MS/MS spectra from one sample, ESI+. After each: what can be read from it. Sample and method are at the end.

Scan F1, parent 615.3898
71.0499 ... 9 C4H7O+, 85.0290 ... 21 C4H5O2+, 95.0858 ... 11 C7H11+, 107.0859 ... 10 C8H11+, 109.1014 ... 20 C8H13+, 123.1172 ... 11, 127.1119 ... 100 C8H15O+, 141.1276 ... 13 C9H17O+, 145.0495 ... 10 C6H9O4+, 249.1634 ... 12 C19H21+, 289.0534 ... 14, 407.3311 ... 15 C29H43O+, 417.3146 ... 29 C30H41O+, 425.3422 ... 9 C29H45O2+, 435.3251 ... 59 C30H43O2+, 453.3365 ... 64 C30H45O3+, 597.3896 ... 18, 615.3912 ... 26 C36H55O8+ (precursor)
What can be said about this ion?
The ion is C36H55O8+. Estimated probability 1.00. RT = 330 s

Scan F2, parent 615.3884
71.0499 ... 10 C4H7O+, 85.0288 ... 19 C4H5O2+, 95.0860 ... 11 C7H11+, 109.1016 ... 24 C8H13+, 121.1016 ... 10 C9H13+, 123.1170 ... 12, 127.1119 ... 100 C8H15O+, 141.1273 ... 12 C9H17O+, 163.1483 ... 9 C12H19+, 249.1631 ... 11, 267.1747 ... 12 C19H23O+, 327.2296 ... 13, 407.3326 ... 21 C29H43O+, 417.3153 ... 25 C30H41O+, 435.3257 ... 56 C30H43O2+, 453.3361 ... 61 C30H45O3+, 597.3836 ... 26, 615.3859 ... 27 C36H55O8+ (precursor)
Best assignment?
The ion is C36H55O8+. Estimated probability 1.00. RT = 331 s

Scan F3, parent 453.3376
71.0499 ... 7 C4H7O+, 95.0860 ... 10 C7H11+, 107.0859 ... 7 C8H11+, 109.1015 ... 15 C8H13+, 121.1012 ... 6 C9H13+, 123.1171 ... 9, 127.1119 ... 50 C8H15O+, 135.1168 ... 6 C10H15+, 141.1270 ... 9 C9H17O+, 159.1171 ... 6 C12H15+, 249.1643 ... 7 C19H21+, 259.1699 ... 7 C17H23O2+, 267.1743 ... 8 C19H23O+, 285.1851 ... 8 C19H25O2+, 407.3318 ... 15 C29H43O+, 417.3159 ... 17 C30H41O+, 435.3256 ... 57 C30H43O2+, 453.3363 ... 100 C30H45O3+ (precursor)
What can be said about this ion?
The ion is C30H45O3+. Estimated probability 1.00. RT = 331 s

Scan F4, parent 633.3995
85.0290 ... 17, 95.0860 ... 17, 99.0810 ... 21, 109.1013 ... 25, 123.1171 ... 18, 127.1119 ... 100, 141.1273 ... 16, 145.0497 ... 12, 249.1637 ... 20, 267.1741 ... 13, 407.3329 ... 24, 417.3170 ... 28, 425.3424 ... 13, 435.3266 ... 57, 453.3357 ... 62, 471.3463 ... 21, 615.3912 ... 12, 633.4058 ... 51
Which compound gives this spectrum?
No annotation. RT = 332 s

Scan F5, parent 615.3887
71.0498 ... 9 C4H7O+, 85.0289 ... 18 C4H5O2+, 95.0860 ... 11 C7H11+, 109.1015 ... 20 C8H13+, 123.1172 ... 9, 127.1119 ... 100 C8H15O+, 141.1275 ... 16 C9H17O+, 145.0495 ... 12 C6H9O4+, 249.1640 ... 12 C19H21+, 267.1743 ... 10 C19H23O+, 327.2321 ... 9 C22H31O2+, 407.3331 ... 22 C29H43O+, 409.3105 ... 9 C28H41O2+, 417.3152 ... 31 C30H41O+, 435.3259 ... 55 C30H43O2+, 453.3364 ... 71 C30H45O3+, 597.3805 ... 20 C36H53O7+, 615.3946 ... 33 C36H55O8+ (precursor)
Best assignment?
The ion is C36H55O8+. Estimated probability 1.00. RT = 332 s

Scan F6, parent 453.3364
95.0860 ... 10 C7H11+, 107.0858 ... 7 C8H11+, 109.1016 ... 15 C8H13+, 121.1015 ... 8 C9H13+, 123.1170 ... 11, 127.1119 ... 52 C8H15O+, 141.1274 ... 8 C9H17O+, 157.1013 ... 6 C12H13+, 163.1482 ... 6 C12H19+, 249.1640 ... 8 C19H21+, 259.1694 ... 7 C17H23O2+, 267.1743 ... 11 C19H23O+, 285.1849 ... 9 C19H25O2+, 367.2625 ... 6 C25H35O2+, 407.3325 ... 14 C29H43O+, 417.3151 ... 21 C30H41O+, 435.3256 ... 55 C30H43O2+, 453.3364 ... 100 C30H45O3+ (precursor)
Identity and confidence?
The ion is C30H45O3+. Estimated probability 1.00. RT = 332 s

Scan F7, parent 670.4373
69.0706 ... 14 C5H9+, 81.0706 ... 29 C6H9+, 83.0862 ... 14 C6H11+, 85.0289 ... 48 C4H5O2+, 95.0860 ... 58 C7H11+, 97.1016 ... 16 C7H13+, 109.1015 ... 43 C8H13+, 111.1175 ... 18 C8H15+, 123.1170 ... 31, 127.0392 ... 25 C6H7O3+, 137.1324 ... 28 C10H17+, 145.0496 ... 68 C6H9O4+, 149.1326 ... 25 C11H17+, 151.1481 ... 21 C11H19+, 163.0601 ... 53 C6H11O5+, 165.1638 ... 17 C12H21+, 275.2732 ... 100 C20H35+, 325.1126 ... 17 C12H21O10+
What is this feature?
Ion C32H64NO13+, likely [M+NH4]+ of C32H60O13; structure open. Estimated probability 0.96. RT = 332 s

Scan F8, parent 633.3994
71.0498 ... 9 C4H7O+, 85.0289 ... 19 C4H5O2+, 95.0861 ... 14 C7H11+, 99.0809 ... 19 C6H11O+, 109.1015 ... 23 C8H13+, 123.1170 ... 12, 127.1119 ... 100 C8H15O+, 141.1273 ... 16 C9H17O+, 145.0498 ... 9 C6H9O4+, 249.1637 ... 15 C19H21+, 267.1744 ... 12 C19H23O+, 407.3326 ... 27 C29H43O+, 417.3149 ... 29, 425.3412 ... 13 C29H45O2+, 435.3257 ... 62 C30H43O2+, 453.3363 ... 57 C30H45O3+, 471.3465 ... 16 C30H47O4+, 633.4003 ... 53 C36H57O9+ (precursor)
Best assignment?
The ion is C36H57O9+. Estimated probability 1.00. RT = 333 s

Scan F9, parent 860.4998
85.0289 ... 8 C4H5O2+, 95.0861 ... 8 C7H11+, 109.1015 ... 25 C8H13+, 127.1119 ... 74 C8H15O+, 141.1274 ... 10 C9H17O+, 223.1478 ... 9 C17H19+, 249.1638 ... 12 C19H21+, 267.1747 ... 10 C19H23O+, 407.3320 ... 29 C29H43O+, 417.3154 ... 43 C30H41O+, 425.3387 ... 11, 435.3253 ... 100 C30H43O2+, 453.3361 ... 87 C30H45O3+, 471.3451 ... 19, 579.3669 ... 10, 597.3788 ... 72, 615.3882 ... 25, 633.3998 ... 29 C36H57O9+
Which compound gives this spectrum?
Ion C43H74NO16+, likely [M+NH4]+ of C43H70O16; structure open. Estimated probability 0.98. RT = 333 s

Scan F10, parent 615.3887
71.0498 ... 12 C4H7O+, 85.0289 ... 23 C4H5O2+, 95.0860 ... 12 C7H11+, 109.1015 ... 19 C8H13+, 123.1171 ... 12, 127.1119 ... 100 C8H15O+, 141.1276 ... 11 C9H17O+, 145.0494 ... 10 C6H9O4+, 249.1639 ... 14 C19H21+, 267.1745 ... 10 C19H23O+, 327.2309 ... 10, 407.3329 ... 21 C29H43O+, 409.3097 ... 9 C28H41O2+, 417.3153 ... 30 C30H41O+, 425.3412 ... 10 C29H45O2+, 435.3255 ... 60 C30H43O2+, 453.3365 ... 69 C30H45O3+, 597.3822 ... 21 C36H53O7+
Identity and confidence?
The ion is C36H55O8+. Estimated probability 1.00. RT = 333 s

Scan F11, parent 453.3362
71.0499 ... 6 C4H7O+, 95.0860 ... 10 C7H11+, 107.0858 ... 5 C8H11+, 109.1015 ... 16 C8H13+, 121.1014 ... 5 C9H13+, 123.1170 ... 8, 127.1119 ... 48 C8H15O+, 141.1273 ... 7 C9H17O+, 145.1011 ... 5 C11H13+, 163.1484 ... 5 C12H19+, 249.1632 ... 6 C19H21+, 259.1689 ... 6 C17H23O2+, 267.1742 ... 8 C19H23O+, 285.1848 ... 8 C19H25O2+, 407.3331 ... 12 C29H43O+, 417.3150 ... 18 C30H41O+, 435.3258 ... 47 C30H43O2+, 453.3364 ... 100 C30H45O3+ (precursor)
Identity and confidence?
The ion is C30H45O3+. Estimated probability 1.00. RT = 333 s

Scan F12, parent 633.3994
85.0290 ... 19 C4H5O2+, 95.0860 ... 13 C7H11+, 99.0806 ... 14 C6H11O+, 109.1016 ... 21 C8H13+, 121.1014 ... 10 C9H13+, 123.1168 ... 16, 127.1119 ... 100 C8H15O+, 141.1273 ... 15 C9H17O+, 159.1168 ... 12 C12H15+, 249.1634 ... 20 C19H21+, 267.1748 ... 15 C19H23O+, 407.3344 ... 27, 417.3148 ... 31, 425.3404 ... 12 C29H45O2+, 435.3255 ... 62 C30H43O2+, 453.3366 ... 63 C30H45O3+, 471.3462 ... 16 C30H47O4+, 633.4035 ... 43 C36H57O9+ (precursor)
Annotation?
The ion is C36H57O9+. Estimated probability 1.00. RT = 334 s

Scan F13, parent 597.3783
85.0290 ... 18 C4H5O2+, 95.0859 ... 16 C7H11+, 109.1016 ... 25 C8H13+, 123.1169 ... 14, 127.1119 ... 100 C8H15O+, 135.1171 ... 15 C10H15+, 145.0497 ... 18 C6H9O4+, 183.1166 ... 14 C14H15+, 203.1798 ... 18 C15H23+, 223.1487 ... 14 C17H19+, 235.1485 ... 17 C18H19+, 249.1634 ... 25 C19H21+, 267.1749 ... 14 C19H23O+, 303.0500 ... 17 C15H11O7+, 407.3316 ... 18 C29H43O+, 417.3149 ... 74 C30H41O+, 435.3247 ... 61 C30H43O2+, 597.3796 ... 86 C36H53O7+ (precursor)
What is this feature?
Best ion formula, uncertain: C36H53O7+. Estimated probability 0.89. RT = 334 s

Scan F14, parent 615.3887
85.0291 ... 16 C4H5O2+, 95.0860 ... 16 C7H11+, 109.1015 ... 29 C8H13+, 121.1015 ... 15 C9H13+, 123.1172 ... 15, 127.1119 ... 100 C8H15O+, 141.1272 ... 15 C9H17O+, 145.0497 ... 11 C6H9O4+, 145.1012 ... 10 C11H13+, 159.1171 ... 13 C12H15+, 249.1633 ... 10 C19H21+, 267.1744 ... 13 C19H23O+, 407.3334 ... 22 C29H43O+, 417.3151 ... 37 C30H41O+, 435.3259 ... 75 C30H43O2+, 453.3368 ... 71 C30H45O3+, 597.3798 ... 16 C36H53O7+, 615.3881 ... 26 C36H55O8+ (precursor)
What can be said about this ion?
The ion is C36H55O8+. Estimated probability 1.00. RT = 334 s

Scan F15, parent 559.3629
81.0704 ... 9 C6H9+, 95.0860 ... 22 C7H11+, 107.0858 ... 13 C8H11+, 109.1015 ... 100 C8H13+, 119.0858 ... 10 C9H11+, 121.1014 ... 13 C9H13+, 123.1169 ... 11, 127.1119 ... 20 C8H15O+, 135.1170 ... 8 C10H15+, 145.1011 ... 8 C11H13+, 159.1169 ... 9 C12H15+, 213.1637 ... 9 C16H21+, 267.2108 ... 12 C20H27+, 389.3214 ... 13 C29H41+, 407.3322 ... 16 C29H43O+, 417.3154 ... 19 C30H41O+, 435.3260 ... 34 C30H43O2+, 453.3368 ... 21 C30H45O3+
Which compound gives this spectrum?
The ion is C33H51O7+. Estimated probability 0.99. RT = 335 s

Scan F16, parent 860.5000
95.0859 ... 8 C7H11+, 109.1015 ... 53 C8H13+, 123.1170 ... 8, 127.1119 ... 40 C8H15O+, 389.3217 ... 7 C29H41+, 399.3024 ... 9, 407.3323 ... 19 C29H43O+, 417.3152 ... 45 C30H41O+, 425.3409 ... 10 C29H45O2+, 435.3256 ... 100 C30H43O2+, 453.3361 ... 90 C30H45O3+, 463.3197 ... 11 C31H43O3+, 471.3468 ... 22 C30H47O4+, 481.3318 ... 24, 499.3421 ... 40 C31H47O5+, 559.3628 ... 18 C33H51O7+, 597.3798 ... 13, 615.3870 ... 9
Identity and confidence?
Ion C43H74NO16+, likely [M+NH4]+ of C43H70O16; structure open. Estimated probability 0.99. RT = 335 s

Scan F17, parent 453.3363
95.0860 ... 10 C7H11+, 107.0859 ... 7 C8H11+, 109.1015 ... 15 C8H13+, 119.0857 ... 5 C9H11+, 121.1014 ... 8 C9H13+, 123.1170 ... 7, 127.1119 ... 32 C8H15O+, 147.1169 ... 5 C11H15+, 159.1166 ... 7 C12H15+, 163.1481 ... 6 C12H19+, 173.1325 ... 6 C13H17+, 267.1734 ... 5, 267.2098 ... 7, 389.3213 ... 9 C29H41+, 407.3325 ... 15 C29H43O+, 417.3149 ... 19 C30H41O+, 435.3256 ... 47 C30H43O2+, 453.3362 ... 100 C30H45O3+ (precursor)
Which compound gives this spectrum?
The ion is C30H45O3+. Class: Steroids and steroid derivatives. Estimated probability 1.00. RT = 335 s

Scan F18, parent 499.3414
69.0705 ... 27 C5H9+, 95.0860 ... 38 C7H11+, 107.0860 ... 27 C8H11+, 109.1015 ... 79 C8H13+, 121.1014 ... 29 C9H13+, 123.1171 ... 25, 127.1119 ... 79 C8H15O+, 135.1169 ... 22 C10H15+, 145.1012 ... 18 C11H13+, 147.1169 ... 19 C11H15+, 159.1169 ... 23 C12H15+, 173.1325 ... 18 C13H17+, 407.3340 ... 27 C29H43O+, 417.3156 ... 39 C30H41O+, 435.3260 ... 85 C30H43O2+, 453.3367 ... 58 C30H45O3+, 481.3309 ... 34 C31H45O4+, 499.3415 ... 100 C31H47O5+ (precursor)
Identity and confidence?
The ion is C31H47O5+. Estimated probability 0.99. RT = 335 s

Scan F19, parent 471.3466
71.0498 ... 15 C4H7O+, 95.0860 ... 21 C7H11+, 107.0859 ... 14 C8H11+, 109.1015 ... 27 C8H13+, 121.1013 ... 17 C9H13+, 123.1170 ... 18, 127.1119 ... 100 C8H15O+, 141.1273 ... 21 C9H17O+, 147.1167 ... 11 C11H15+, 173.1325 ... 12 C13H17+, 213.1636 ... 12 C16H21+, 277.1787 ... 16, 407.3315 ... 44 C29H43O+, 417.3149 ... 21 C30H41O+, 425.3413 ... 27 C29H45O2+, 435.3257 ... 60 C30H43O2+, 453.3361 ... 83 C30H45O3+, 471.3468 ... 100 C30H47O4+ (precursor)
Identity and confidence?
The ion is C30H47O4+. Estimated probability 1.00. RT = 335 s

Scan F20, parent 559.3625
69.0706 ... 9 C5H9+, 81.0705 ... 10 C6H9+, 95.0860 ... 21 C7H11+, 107.0857 ... 11 C8H11+, 109.1015 ... 100 C8H13+, 121.1013 ... 12 C9H13+, 123.1171 ... 9, 127.1119 ... 22 C8H15O+, 135.1167 ... 8 C10H15+, 145.1013 ... 8 C11H13+, 173.1324 ... 8 C13H17+, 213.1637 ... 8 C16H21+, 267.2106 ... 10 C20H27+, 389.3200 ... 13 C29H41+, 407.3311 ... 16 C29H43O+, 417.3155 ... 18 C30H41O+, 435.3259 ... 32 C30H43O2+, 453.3359 ... 25 C30H45O3+
What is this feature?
The ion is C33H51O7+. Estimated probability 0.99. RT = 336 s

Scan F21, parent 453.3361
95.0860 ... 10 C7H11+, 107.0859 ... 8 C8H11+, 109.1015 ... 15 C8H13+, 121.1014 ... 7 C9H13+, 123.1170 ... 7, 127.1119 ... 35 C8H15O+, 147.1167 ... 5 C11H15+, 159.1167 ... 6 C12H15+, 163.1480 ... 6 C12H19+, 173.1327 ... 6 C13H17+, 215.1794 ... 5 C16H23+, 267.2104 ... 7 C20H27+, 389.3227 ... 7 C29H41+, 397.2727 ... 5, 407.3323 ... 15 C29H43O+, 417.3152 ... 20 C30H41O+, 435.3256 ... 48 C30H43O2+, 453.3362 ... 100 C30H45O3+ (precursor)
What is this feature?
The ion is C30H45O3+. Estimated probability 1.00. RT = 336 s

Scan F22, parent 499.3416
69.0706 ... 34 C5H9+, 95.0860 ... 51 C7H11+, 107.0858 ... 34 C8H11+, 109.1014 ... 88 C8H13+, 121.1014 ... 40 C9H13+, 123.1166 ... 41, 127.1119 ... 96 C8H15O+, 135.1171 ... 23 C10H15+, 159.1166 ... 25 C12H15+, 173.1325 ... 29 C13H17+, 187.1482 ... 21 C14H19+, 213.1639 ... 24 C16H21+, 407.3318 ... 23 C29H43O+, 417.3162 ... 31 C30H41O+, 435.3252 ... 90 C30H43O2+, 453.3366 ... 65 C30H45O3+, 481.3300 ... 33, 499.3402 ... 100 C31H47O5+ (precursor)
Annotation?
The ion is C31H47O5+. Estimated probability 0.99. RT = 336 s

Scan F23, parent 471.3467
71.0499 ... 12 C4H7O+, 95.0860 ... 22 C7H11+, 107.0857 ... 14 C8H11+, 109.1015 ... 28 C8H13+, 121.1013 ... 17 C9H13+, 123.1170 ... 20, 127.1119 ... 96 C8H15O+, 141.1272 ... 22 C9H17O+, 147.1172 ... 14 C11H15+, 159.1167 ... 13 C12H15+, 173.1326 ... 12 C13H17+, 277.1787 ... 15, 407.3321 ... 40 C29H43O+, 417.3153 ... 23 C30H41O+, 425.3416 ... 30 C29H45O2+, 435.3256 ... 64 C30H43O2+, 453.3362 ... 84 C30H45O3+, 471.3471 ... 100 C30H47O4+ (precursor)
Identity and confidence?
The ion is C30H47O4+. Estimated probability 1.00. RT = 336 s

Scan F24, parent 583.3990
85.0289 ... 18 C4H5O2+, 95.0859 ... 13 C7H11+, 109.1014 ... 26 C8H13+, 123.1171 ... 11, 127.1118 ... 39 C8H15O+, 131.0855 ... 9 C10H11+, 159.1170 ... 9 C12H15+, 161.1326 ... 9 C12H17+, 173.1327 ... 26 C13H17+, 185.1326 ... 33 C14H17+, 187.1480 ... 18 C14H19+, 199.1483 ... 15 C15H19+, 201.1640 ... 12 C15H21+, 213.1643 ... 8 C16H21+, 253.1957 ... 11 C19H25+, 403.3365 ... 9 C30H43+, 421.3467 ... 83 C30H45O+, 583.3999 ... 100 C36H55O6+ (precursor)
Best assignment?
The ion is C36H55O6+. Estimated probability 0.98. RT = 337 s

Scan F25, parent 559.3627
67.0549 ... 10 C5H7+, 81.0705 ... 20 C6H9+, 95.0860 ... 29 C7H11+, 107.0858 ... 13 C8H11+, 109.1015 ... 100 C8H13+, 127.1117 ... 18 C8H15O+, 135.1168 ... 9 C10H15+, 147.1170 ... 12 C11H15+, 159.1173 ... 14 C12H15+, 161.1330 ... 11 C12H17+, 173.1324 ... 10 C13H17+, 267.2115 ... 12 C20H27+, 361.2531 ... 9, 389.3196 ... 11 C29H41+, 407.3311 ... 17 C29H43O+, 417.3156 ... 23 C30H41O+, 435.3258 ... 48 C30H43O2+, 453.3358 ... 17 C30H45O3+
Annotation?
The ion is C33H51O7+. Estimated probability 0.99. RT = 337 s

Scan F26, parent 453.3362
71.0498 ... 8 C4H7O+, 95.0861 ... 13 C7H11+, 109.1016 ... 16 C8H13+, 121.1013 ... 8 C9H13+, 123.1170 ... 10, 127.1119 ... 51 C8H15O+, 141.1271 ... 8 C9H17O+, 145.1013 ... 5 C11H13+, 159.1171 ... 6 C12H15+, 249.1638 ... 7 C19H21+, 259.1690 ... 8 C17H23O2+, 267.1746 ... 8 C19H23O+, 285.1846 ... 8 C19H25O2+, 367.2628 ... 5 C25H35O2+, 407.3327 ... 14 C29H43O+, 417.3148 ... 20 C30H41O+, 435.3256 ... 54 C30H43O2+, 453.3363 ... 100 C30H45O3+ (precursor)
What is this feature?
The ion is C30H45O3+. Class: Steroids and steroid derivatives. Estimated probability 1.00. RT = 337 s

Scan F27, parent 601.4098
85.0290 ... 22 C4H5O2+, 95.0861 ... 15 C7H11+, 109.1017 ... 33 C8H13+, 127.1119 ... 63 C8H15O+, 147.1168 ... 14 C11H15+, 161.1325 ... 12 C12H17+, 173.1324 ... 16 C13H17+, 185.1328 ... 17 C14H17+, 187.1485 ... 17 C14H19+, 199.1479 ... 15 C15H19+, 201.1638 ... 14 C15H21+, 203.1798 ... 12 C15H23+, 253.1943 ... 15, 403.3346 ... 12, 421.3462 ... 100 C30H45O+, 439.3565 ... 42 C30H47O2+, 583.3989 ... 33 C36H55O6+, 601.4102 ... 31 C36H57O7+ (precursor)
What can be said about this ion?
The ion is C36H57O7+. Estimated probability 1.00. RT = 337 s

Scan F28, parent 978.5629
97.0289 ... 7 C5H5O2+, 109.1015 ... 14 C8H13+, 115.0392 ... 9 C5H7O3+, 123.1170 ... 9, 127.1119 ... 29 C8H15O+, 141.1271 ... 7 C9H17O+, 159.1168 ... 7 C12H15+, 185.1325 ... 8 C14H17+, 187.1483 ... 8 C14H19+, 199.1481 ... 7 C15H19+, 227.1799 ... 6 C17H23+, 245.1896 ... 6 C17H25O+, 403.3354 ... 10 C30H43+, 421.3464 ... 97 C30H45O+, 439.3570 ... 100 C30H47O2+, 457.3675 ... 40 C30H49O3+, 571.3994 ... 29 C35H55O6+, 589.4106 ... 6 C35H57O7+
Identity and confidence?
Ion C48H84NO19+, likely [M+NH4]+ of C48H80O19; structure open. Estimated probability 0.98. RT = 338 s

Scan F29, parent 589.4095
73.0291 ... 12 C3H5O2+, 95.0860 ... 12 C7H11+, 109.1015 ... 23 C8H13+, 115.0392 ... 14 C5H7O3+, 123.1171 ... 14, 127.1119 ... 58 C8H15O+, 141.1272 ... 12 C9H17O+, 173.1324 ... 13 C13H17+, 185.1326 ... 18 C14H17+, 187.1483 ... 14 C14H19+, 253.1947 ... 11 C19H25+, 287.0554 ... 17, 403.3358 ... 11, 421.3466 ... 99 C30H45O+, 439.3571 ... 100 C30H47O2+, 457.3671 ... 29 C30H49O3+, 571.3989 ... 17 C35H55O6+, 589.4175 ... 17 C35H57O7+ (precursor)
Which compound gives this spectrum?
The ion is C35H57O7+. Estimated probability 0.99. RT = 338 s

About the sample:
Sample origin: Astragalus canadensis
Mass spectrometer: Orbitrap Fusion
Study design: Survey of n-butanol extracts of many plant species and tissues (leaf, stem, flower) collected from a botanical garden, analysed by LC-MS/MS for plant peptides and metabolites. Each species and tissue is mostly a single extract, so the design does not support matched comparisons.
Setting: botanical garden, adult live plants
Project: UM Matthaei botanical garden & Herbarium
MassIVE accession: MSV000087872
